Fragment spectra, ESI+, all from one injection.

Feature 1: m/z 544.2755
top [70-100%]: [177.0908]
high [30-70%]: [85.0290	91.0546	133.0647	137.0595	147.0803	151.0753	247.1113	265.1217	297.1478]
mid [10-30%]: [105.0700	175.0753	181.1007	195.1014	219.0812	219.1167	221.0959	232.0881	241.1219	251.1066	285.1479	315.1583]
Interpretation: C26H42NO11+; most likely C26H38O11 as [M+NH4]+. No structure assigned. (p = 0.98). Collision energy 27.5.
Peak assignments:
297.1478 C19H21O3+
285.1479 C18H21O3+
265.1217 C18H17O2+
251.1066 C17H15O2+
247.1113 C18H15O+
241.1219 C16H17O2+
232.0881 C17H12O+•
221.0959 C16H13O+
219.1167 C17H15+
219.0812 C16H11O+
195.1014 C11H15O3+
181.1007 C14H13+
177.0908 C11H13O2+
175.0753 C11H11O2+
151.0753 C9H11O2+
147.0803 C10H11O+
137.0595 C8H9O2+
133.0647 C9H9O+
105.0700 C8H9+
91.0546 C7H7+
85.0290 C4H5O2+

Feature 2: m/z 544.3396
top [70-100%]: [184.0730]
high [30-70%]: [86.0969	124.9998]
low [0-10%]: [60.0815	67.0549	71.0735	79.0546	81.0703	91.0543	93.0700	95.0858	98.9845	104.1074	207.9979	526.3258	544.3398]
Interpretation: lysophosphatidylcholine; LPC 20:4; C28H50NO7P; [M+H]+. Double-bond position and branching are not determined. Collision energy 27.5.
Peak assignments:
544.3398 C28H51NO7P+ (precursor)
184.0730 C5H15NO4P+
124.9998 C2H6O4P+
98.9845 H4O4P+
86.0969 C5H12N+
60.0815 C3H10N+

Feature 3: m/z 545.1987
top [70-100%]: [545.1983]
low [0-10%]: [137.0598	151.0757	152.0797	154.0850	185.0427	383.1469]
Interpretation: Ion formula C26H34NaO11+; adduct and structure open. (p = 0.97). Collision energy 27.5.
Chance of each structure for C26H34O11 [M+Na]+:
COc1cc(CC(C)C(Cc2ccc(OC3OC(CO)C(O)C(O)C3O)c(OC)c2)C(=O)O)ccc1O, p=20%
none of these, p=80%
Peak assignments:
545.1983 C26H34NaO11+ (precursor)
383.1469 C20H24NaO6+ (loss of C6H10O5)
185.0427 C6H10NaO5+
151.0757 C9H11O2+
137.0598 C8H9O2+

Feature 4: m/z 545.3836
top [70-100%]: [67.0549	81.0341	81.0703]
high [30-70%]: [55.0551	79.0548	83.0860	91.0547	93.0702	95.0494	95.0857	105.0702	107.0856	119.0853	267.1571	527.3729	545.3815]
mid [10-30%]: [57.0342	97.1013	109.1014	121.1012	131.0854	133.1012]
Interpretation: Ion formula C33H53O6+; adduct and structure open. (p = 0.94). Collision energy 27.5.
Peak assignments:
545.3815 C33H53O6+ (precursor)
527.3729 C33H51O5+ (loss of H2O)
133.1012 C10H13+
131.0854 C10H11+
121.1012 C9H13+
119.0853 C9H11+
109.1014 C8H13+
107.0856 C8H11+
105.0702 C8H9+
97.1013 C7H13+
95.0857 C7H11+
95.0494 C6H7O+
93.0702 C7H9+
91.0547 C7H7+
83.0860 C6H11+
81.0703 C6H9+
81.0341 C5H5O+
79.0548 C6H7+
67.0549 C5H7+
57.0342 C3H5O+
55.0551 C4H7+

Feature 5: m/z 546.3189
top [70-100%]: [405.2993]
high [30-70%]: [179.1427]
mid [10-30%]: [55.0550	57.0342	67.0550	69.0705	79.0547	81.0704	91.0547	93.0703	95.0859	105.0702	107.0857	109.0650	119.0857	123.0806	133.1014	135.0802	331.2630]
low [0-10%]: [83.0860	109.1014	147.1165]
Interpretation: Ion formula C27H49NO8P+; adduct and structure open. Class: Glycerophospholipids. (p = 0.96). Collision energy 27.5.
Peak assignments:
405.2993 C25H41O4+ (loss of C2H8NO4P)
331.2630 C22H35O2+
179.1427 C12H19O+
147.1165 C11H15+
135.0802 C9H11O+
133.1014 C10H13+
123.0806 C8H11O+
119.0857 C9H11+
109.1014 C8H13+
109.0650 C7H9O+
107.0857 C8H11+
105.0702 C8H9+
95.0859 C7H11+
93.0703 C7H9+
91.0547 C7H7+
83.0860 C6H11+
81.0704 C6H9+
79.0547 C6H7+
69.0705 C5H9+
67.0550 C5H7+
57.0342 C3H5O+
55.0550 C4H7+

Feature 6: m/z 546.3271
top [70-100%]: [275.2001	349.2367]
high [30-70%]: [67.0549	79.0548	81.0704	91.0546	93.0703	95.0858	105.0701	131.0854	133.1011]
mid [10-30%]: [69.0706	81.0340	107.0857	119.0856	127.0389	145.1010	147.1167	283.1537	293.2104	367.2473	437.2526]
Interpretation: C27H48NO10+; most likely C27H44O10 as [M+NH4]+. No structure assigned. Class: Fatty Acyls. (p = 0.96). Collision energy 27.5.
Peak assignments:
437.2526 C24H37O7+ (loss of C3H11NO3)
367.2473 C21H35O5+ (loss of C6H13NO5)
349.2367 C21H33O4+ (loss of C6H15NO6)
293.2104 C18H29O3+
283.1537 C15H23O5+
275.2001 C18H27O2+
147.1167 C11H15+
145.1010 C11H13+
133.1011 C10H13+
131.0854 C10H11+
127.0389 C6H7O3+
119.0856 C9H11+
107.0857 C8H11+
105.0701 C8H9+
95.0858 C7H11+
93.0703 C7H9+
91.0546 C7H7+
81.0704 C6H9+
81.0340 C5H5O+
79.0548 C6H7+
69.0706 C5H9+
67.0549 C5H7+

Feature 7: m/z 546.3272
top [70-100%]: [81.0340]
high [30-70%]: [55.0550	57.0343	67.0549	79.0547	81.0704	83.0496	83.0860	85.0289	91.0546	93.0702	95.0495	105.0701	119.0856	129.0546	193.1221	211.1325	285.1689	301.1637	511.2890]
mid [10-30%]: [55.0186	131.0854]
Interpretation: C27H48NO10+; most likely C27H44O10 as [M+NH4]+. No structure assigned. (p = 0.96). Collision energy 27.5.
Peak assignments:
511.2890 C27H43O9+ (loss of H2O + NH3)
301.1637 C15H25O6+
285.1689 C15H25O5+
211.1325 C12H19O3+
193.1221 C12H17O2+
131.0854 C10H11+
129.0546 C6H9O3+
119.0856 C9H11+
105.0701 C8H9+
95.0495 C6H7O+
93.0702 C7H9+
91.0546 C7H7+
85.0289 C4H5O2+
83.0860 C6H11+
83.0496 C5H7O+
81.0704 C6H9+
81.0340 C5H5O+
79.0547 C6H7+
67.0549 C5H7+
57.0343 C3H5O+
55.0550 C4H7+
55.0186 C3H3O+

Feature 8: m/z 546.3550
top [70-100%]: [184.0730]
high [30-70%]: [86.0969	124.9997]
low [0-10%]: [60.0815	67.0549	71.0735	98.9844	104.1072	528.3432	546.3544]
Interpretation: Level 3: LPC 20:3 | C28H52NO7P | [M+H]+. Collision energy 27.5.
Peak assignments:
546.3544 C28H53NO7P+ (precursor)
184.0730 C5H15NO4P+
124.9997 C2H6O4P+
86.0969 C5H12N+
60.0815 C3H10N+

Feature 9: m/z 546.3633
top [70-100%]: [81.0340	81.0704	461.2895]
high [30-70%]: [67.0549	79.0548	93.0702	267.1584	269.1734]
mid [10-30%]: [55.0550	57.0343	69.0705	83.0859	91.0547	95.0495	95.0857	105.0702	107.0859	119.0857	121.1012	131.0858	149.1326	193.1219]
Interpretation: C28H52NO9+; most likely C28H48O9 as [M+NH4]+. No structure assigned. Class: Fatty Acyls. (p = 0.99). Collision energy 27.5.
Peak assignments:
461.2895 C27H41O6+ (loss of CH11NO3)
267.1584 C15H23O4+
193.1219 C12H17O2+
149.1326 C11H17+
131.0858 C10H11+
121.1012 C9H13+
119.0857 C9H11+
107.0859 C8H11+
105.0702 C8H9+
95.0857 C7H11+
95.0495 C6H7O+
93.0702 C7H9+
91.0547 C7H7+
83.0859 C6H11+
81.0704 C6H9+
81.0340 C5H5O+
79.0548 C6H7+
69.0705 C5H9+
67.0549 C5H7+
57.0343 C3H5O+
55.0550 C4H7+

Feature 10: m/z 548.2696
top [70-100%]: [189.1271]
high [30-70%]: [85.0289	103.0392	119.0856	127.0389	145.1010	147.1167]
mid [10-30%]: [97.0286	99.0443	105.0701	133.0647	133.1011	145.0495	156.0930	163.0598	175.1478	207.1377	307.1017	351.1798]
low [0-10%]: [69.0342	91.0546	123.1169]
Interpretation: C25H42NO12+; most likely C25H38O12 as [M+NH4]+. No structure assigned. (p = 0.95). Collision energy 27.5.
Chance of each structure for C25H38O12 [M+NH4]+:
CC1=CC(=O)CC(C)(C)C1(O)C=CC(C)OC1OC(COC(=O)CC(C)(O)CC(=O)O)C(O)C(O)C1O, p=15%
CC(=O)C=C=C1C(C)(C)CC(O)CC1(C)OC1OC(COC(=O)CC(C)(O)CC(=O)O)C(O)C(O)C1O (in silico), p=6%
none of these, p=79%
Peak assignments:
351.1798 C19H27O6+ (loss of C6H15NO6)
307.1017 C12H19O9+
207.1377 C13H19O2+
189.1271 C13H17O+
175.1478 C13H19+
163.0598 C6H11O5+
156.0930 C12H12+•
147.1167 C11H15+
145.1010 C11H13+
145.0495 C6H9O4+
133.1011 C10H13+
133.0647 C9H9O+
127.0389 C6H7O3+
123.1169 C9H15+
119.0856 C9H11+
105.0701 C8H9+
103.0392 C4H7O3+
99.0443 C5H7O2+
97.0286 C5H5O2+
91.0546 C7H7+
85.0289 C4H5O2+
69.0342 C4H5O+

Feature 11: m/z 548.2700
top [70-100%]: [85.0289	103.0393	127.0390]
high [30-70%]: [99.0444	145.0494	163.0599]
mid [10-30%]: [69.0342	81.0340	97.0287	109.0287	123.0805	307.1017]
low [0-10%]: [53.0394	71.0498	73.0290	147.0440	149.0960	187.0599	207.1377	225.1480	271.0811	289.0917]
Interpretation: C25H42NO12+; most likely C25H38O12 as [M+NH4]+. No structure assigned. (p = 1.00). Collision energy 27.5.
Chance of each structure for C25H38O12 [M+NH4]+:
CC1=CC(=O)CC(C)(C)C1(O)C=CC(C)OC1OC(COC(=O)CC(C)(O)CC(=O)O)C(O)C(O)C1O, p=13%
none of these, p=87%
Peak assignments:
307.1017 C12H19O9+
225.1480 C13H21O3+
207.1377 C13H19O2+
163.0599 C6H11O5+
149.0960 C10H13O+
145.0494 C6H9O4+
127.0390 C6H7O3+
123.0805 C8H11O+
109.0287 C6H5O2+
103.0393 C4H7O3+
99.0444 C5H7O2+
97.0287 C5H5O2+
85.0289 C4H5O2+
81.0340 C5H5O+
73.0290 C3H5O2+
71.0498 C4H7O+
69.0342 C4H5O+

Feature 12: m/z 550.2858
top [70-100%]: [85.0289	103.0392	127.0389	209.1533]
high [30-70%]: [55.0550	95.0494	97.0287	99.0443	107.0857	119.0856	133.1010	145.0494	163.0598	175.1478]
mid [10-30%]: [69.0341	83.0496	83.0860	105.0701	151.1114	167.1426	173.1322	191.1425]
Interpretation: C25H44NO12+; most likely C25H40O12 as [M+NH4]+. No structure assigned. (p = 1.00). Collision energy 27.5.
Peak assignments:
209.1533 C13H21O2+
191.1425 C13H19O+
175.1478 C13H19+
173.1322 C13H17+
167.1426 C11H19O+
163.0598 C6H11O5+
151.1114 C10H15O+
145.0494 C6H9O4+
133.1010 C10H13+
127.0389 C6H7O3+
119.0856 C9H11+
107.0857 C8H11+
105.0701 C8H9+
103.0392 C4H7O3+
99.0443 C5H7O2+
97.0287 C5H5O2+
95.0494 C6H7O+
85.0289 C4H5O2+
83.0860 C6H11+
83.0496 C5H7O+
69.0341 C4H5O+
55.0550 C4H7+

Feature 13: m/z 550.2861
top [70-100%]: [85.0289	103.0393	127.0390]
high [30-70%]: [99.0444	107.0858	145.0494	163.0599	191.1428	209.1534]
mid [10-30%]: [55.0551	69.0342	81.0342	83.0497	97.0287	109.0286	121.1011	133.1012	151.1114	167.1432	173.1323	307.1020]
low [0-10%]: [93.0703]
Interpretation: C25H44NO12+; most likely C25H40O12 as [M+NH4]+. No structure assigned. (p = 0.94). Collision energy 27.5.
Peak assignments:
307.1020 C12H19O9+
209.1534 C13H21O2+
191.1428 C13H19O+
173.1323 C13H17+
167.1432 C11H19O+
163.0599 C6H11O5+
151.1114 C10H15O+
145.0494 C6H9O4+
133.1012 C10H13+
127.0390 C6H7O3+
121.1011 C9H13+
109.0286 C6H5O2+
107.0858 C8H11+
103.0393 C4H7O3+
99.0444 C5H7O2+
97.0287 C5H5O2+
93.0703 C7H9+
85.0289 C4H5O2+
83.0497 C5H7O+
81.0342 C5H5O+
69.0342 C4H5O+
55.0551 C4H7+

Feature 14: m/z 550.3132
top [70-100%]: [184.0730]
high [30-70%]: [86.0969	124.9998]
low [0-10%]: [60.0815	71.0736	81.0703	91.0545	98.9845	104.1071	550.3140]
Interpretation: Ion formula C26H49NO9P+; adduct and structure open. Class: Glycerophospholipids. (p = 0.93). Collision energy 27.5.
Peak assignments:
550.3140 C26H49NO9P+ (precursor)
184.0730 C5H15NO4P+
124.9998 C2H6O4P+
104.1071 C5H14NO+
86.0969 C5H12N+
60.0815 C3H10N+

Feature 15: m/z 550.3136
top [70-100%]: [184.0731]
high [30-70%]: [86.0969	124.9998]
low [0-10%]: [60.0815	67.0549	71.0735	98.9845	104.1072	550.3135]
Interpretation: Ion formula C26H49NO9P+; adduct and structure open. Class: Glycerophospholipids. (p = 0.93). Collision energy 27.5.
Peak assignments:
550.3135 C26H49NO9P+ (precursor)
184.0731 C5H15NO4P+
124.9998 C2H6O4P+
104.1072 C5H14NO+
86.0969 C5H12N+
60.0815 C3H10N+

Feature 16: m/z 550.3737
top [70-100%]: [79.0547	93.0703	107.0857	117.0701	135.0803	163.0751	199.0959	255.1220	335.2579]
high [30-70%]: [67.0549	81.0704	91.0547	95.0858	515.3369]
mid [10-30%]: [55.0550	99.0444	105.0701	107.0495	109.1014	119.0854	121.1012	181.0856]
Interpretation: C31H52NO7+; most likely C31H48O7 as [M+NH4]+. No structure assigned. (p = 0.99). Collision energy 27.5.
Peak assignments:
515.3369 C31H47O6+ (loss of H2O + NH3)
335.2579 C21H35O3+
255.1220 C13H19O5+
199.0959 C10H15O4+
181.0856 C10H13O3+
163.0751 C10H11O2+
135.0803 C9H11O+
121.1012 C9H13+
119.0854 C9H11+
117.0701 C9H9+
109.1014 C8H13+
107.0857 C8H11+
107.0495 C7H7O+
105.0701 C8H9+
99.0444 C5H7O2+
95.0858 C7H11+
93.0703 C7H9+
91.0547 C7H7+
81.0704 C6H9+
79.0547 C6H7+
67.0549 C5H7+
55.0550 C4H7+

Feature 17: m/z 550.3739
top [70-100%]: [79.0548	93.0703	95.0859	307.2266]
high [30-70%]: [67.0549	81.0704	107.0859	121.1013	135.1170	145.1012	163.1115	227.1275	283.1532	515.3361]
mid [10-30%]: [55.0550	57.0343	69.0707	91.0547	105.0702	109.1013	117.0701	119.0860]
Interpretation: C31H52NO7+; most likely C31H48O7 as [M+NH4]+. No structure assigned. (p = 0.97). Collision energy 27.5.
Peak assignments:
515.3361 C31H47O6+ (loss of H2O + NH3)
307.2266 C19H31O3+
283.1532 C15H23O5+
227.1275 C12H19O4+
163.1115 C11H15O+
145.1012 C11H13+
135.1170 C10H15+
121.1013 C9H13+
119.0860 C9H11+
117.0701 C9H9+
109.1013 C8H13+
107.0859 C8H11+
105.0702 C8H9+
95.0859 C7H11+
93.0703 C7H9+
91.0547 C7H7+
81.0704 C6H9+
79.0548 C6H7+
69.0707 C5H9+
67.0549 C5H7+
57.0343 C3H5O+
55.0550 C4H7+

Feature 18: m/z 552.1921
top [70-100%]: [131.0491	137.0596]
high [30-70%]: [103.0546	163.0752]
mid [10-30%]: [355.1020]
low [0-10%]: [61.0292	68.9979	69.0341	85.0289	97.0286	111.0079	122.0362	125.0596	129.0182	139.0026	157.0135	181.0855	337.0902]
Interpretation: Formula only (level 4): ion C22H34NO15+; adduct uncertain. Collision energy 27.5.
Peak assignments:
355.1020 C16H19O9+ (loss of C6H15NO6)
181.0855 C10H13O3+
163.0752 C10H11O2+
137.0596 C8H9O2+
131.0491 C9H7O+
129.0182 C5H5O4+
103.0546 C8H7+
85.0289 C4H5O2+

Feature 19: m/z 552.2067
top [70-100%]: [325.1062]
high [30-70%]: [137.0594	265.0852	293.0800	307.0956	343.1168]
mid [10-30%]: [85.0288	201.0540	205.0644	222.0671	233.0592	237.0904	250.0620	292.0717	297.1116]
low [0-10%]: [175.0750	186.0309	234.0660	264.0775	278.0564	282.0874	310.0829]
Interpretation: C26H34NO12+; most likely C26H30O12 as [M+NH4]+. No structure assigned. (p = 0.94). Collision energy 27.5.
Chance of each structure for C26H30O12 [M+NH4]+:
COc1cc(C2Oc3c(OC)cc(C=CC(=O)OC4OC(CO)C(O)C(O)C4O)cc3C2CO)ccc1O (in silico), p=6%
Aegineoside, COc1cc(C2Oc3c(OC)cc(C=CC(=O)O)cc3C2CO)ccc1OC1OC(CO)C(O)C(O)C1O, p=4%
none of these, p=90%
Peak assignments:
343.1168 C19H19O6+
325.1062 C19H17O5+
297.1116 C18H17O4+
293.0800 C18H13O4+
265.0852 C17H13O3+
250.0620 C16H10O3+•
237.0904 C16H13O2+
233.0592 C16H9O2+
222.0671 C15H10O2+•
205.0644 C15H9O+
201.0540 C12H9O3+
175.0750 C11H11O2+
137.0594 C8H9O2+
85.0288 C4H5O2+

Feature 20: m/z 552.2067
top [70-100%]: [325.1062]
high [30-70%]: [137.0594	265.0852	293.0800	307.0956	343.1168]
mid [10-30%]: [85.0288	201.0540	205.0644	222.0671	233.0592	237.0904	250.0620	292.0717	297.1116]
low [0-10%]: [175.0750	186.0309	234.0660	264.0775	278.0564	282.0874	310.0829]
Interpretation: C26H34NO12+; most likely C26H30O12 as [M+NH4]+. No structure assigned. (p = 0.94). Collision energy 27.5.
Chance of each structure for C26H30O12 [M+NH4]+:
COc1cc(C2Oc3c(OC)cc(C=CC(=O)OC4OC(CO)C(O)C(O)C4O)cc3C2CO)ccc1O (in silico), p=6%
Aegineoside, COc1cc(C2Oc3c(OC)cc(C=CC(=O)O)cc3C2CO)ccc1OC1OC(CO)C(O)C(O)C1O, p=4%
none of these, p=90%
Peak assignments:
343.1168 C19H19O6+
325.1062 C19H17O5+
297.1116 C18H17O4+
293.0800 C18H13O4+
265.0852 C17H13O3+
250.0620 C16H10O3+•
237.0904 C16H13O2+
233.0592 C16H9O2+
222.0671 C15H10O2+•
205.0644 C15H9O+
201.0540 C12H9O3+
175.0750 C11H11O2+
137.0594 C8H9O2+
85.0288 C4H5O2+

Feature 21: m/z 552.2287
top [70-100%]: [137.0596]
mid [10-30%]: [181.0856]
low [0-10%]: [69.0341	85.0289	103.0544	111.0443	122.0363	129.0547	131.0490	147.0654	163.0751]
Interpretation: Level 4: C23H34O14 | [M+NH4]+. Collision energy 27.5.
Peak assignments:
181.0856 C10H13O3+
137.0596 C8H9O2+

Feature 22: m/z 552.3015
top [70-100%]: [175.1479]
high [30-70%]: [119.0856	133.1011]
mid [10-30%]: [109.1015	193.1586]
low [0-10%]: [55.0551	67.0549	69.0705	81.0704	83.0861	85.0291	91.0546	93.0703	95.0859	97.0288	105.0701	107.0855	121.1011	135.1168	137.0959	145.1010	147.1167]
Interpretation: C25H46NO12+; most likely C25H42O12 as [M+NH4]+. No structure assigned. Class: Prenol lipids. (p = 0.99). Collision energy 27.5.
Chance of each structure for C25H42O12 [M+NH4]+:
CC1=C(C=CC(C)OC2OC(CO)C(O)C(O)C2O)C(C)(C)CC(OC2OC(CO)C(O)C(O)C2O)C1, p=23%
3-hydroxy-beta-ionol 3-[glucosyl-(1->6)-glucoside], CC1=C(C=CC(C)O)C(C)(C)CC(OC2OC(COC3OC(CO)C(O)C(O)C3O)C(O)C(O)C2O)C1, p=6%
none of these, p=71%
Peak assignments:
193.1586 C13H21O+
175.1479 C13H19+
147.1167 C11H15+
133.1011 C10H13+
121.1011 C9H13+
119.0856 C9H11+
109.1015 C8H13+
107.0855 C8H11+
105.0701 C8H9+
95.0859 C7H11+
85.0291 C4H5O2+
69.0705 C5H9+
55.0551 C4H7+

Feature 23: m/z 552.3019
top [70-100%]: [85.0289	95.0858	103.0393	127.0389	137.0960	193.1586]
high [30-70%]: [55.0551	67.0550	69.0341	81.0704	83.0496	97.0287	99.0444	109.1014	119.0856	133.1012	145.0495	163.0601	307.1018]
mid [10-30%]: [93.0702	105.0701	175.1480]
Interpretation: C25H46NO12+; most likely C25H42O12 as [M+NH4]+. No structure assigned. (p = 0.99). Collision energy 27.5.
Peak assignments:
307.1018 C12H19O9+
193.1586 C13H21O+
175.1480 C13H19+
163.0601 C6H11O5+
145.0495 C6H9O4+
137.0960 C9H13O+
133.1012 C10H13+
127.0389 C6H7O3+
119.0856 C9H11+
109.1014 C8H13+
105.0701 C8H9+
103.0393 C4H7O3+
99.0444 C5H7O2+
97.0287 C5H5O2+
95.0858 C7H11+
93.0702 C7H9+
85.0289 C4H5O2+
83.0496 C5H7O+
81.0704 C6H9+
69.0341 C4H5O+
67.0550 C5H7+
55.0551 C4H7+

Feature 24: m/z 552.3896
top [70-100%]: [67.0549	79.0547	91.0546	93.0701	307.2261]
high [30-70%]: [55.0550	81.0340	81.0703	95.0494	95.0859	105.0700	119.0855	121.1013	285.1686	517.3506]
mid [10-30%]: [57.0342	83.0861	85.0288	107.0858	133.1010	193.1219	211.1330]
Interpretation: C31H54NO7+; most likely C31H50O7 as [M+NH4]+. No structure assigned. (p = 0.99). Collision energy 27.5.
Peak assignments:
307.2261 C19H31O3+
211.1330 C12H19O3+
193.1219 C12H17O2+
133.1010 C10H13+
121.1013 C9H13+
119.0855 C9H11+
107.0858 C8H11+
105.0700 C8H9+
95.0859 C7H11+
95.0494 C6H7O+
93.0701 C7H9+
91.0546 C7H7+
85.0288 C4H5O2+
83.0861 C6H11+
81.0703 C6H9+
81.0340 C5H5O+
79.0547 C6H7+
67.0549 C5H7+
57.0342 C3H5O+
55.0550 C4H7+

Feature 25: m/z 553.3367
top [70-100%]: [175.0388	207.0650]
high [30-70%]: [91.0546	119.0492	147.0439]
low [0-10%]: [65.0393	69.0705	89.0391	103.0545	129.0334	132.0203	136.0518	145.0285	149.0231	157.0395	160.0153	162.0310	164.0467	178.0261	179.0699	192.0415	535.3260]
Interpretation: Ion formula C30H49O9+; adduct and structure open. Class: Cinnamic acids and derivatives. (p = 0.99). Collision energy 27.5.
Peak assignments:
535.3260 C30H47O8+ (loss of H2O)
207.0650 C11H11O4+
179.0699 C10H11O3+
175.0388 C10H7O3+
147.0439 C9H7O2+
119.0492 C8H7O+
91.0546 C7H7+

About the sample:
Species named by the depositors: Cycas revoluta
Mass spectrometer: Q Exactive
Dataset: Reference metabolome of Cycas revoluta, several tissues, redundant spectra removed
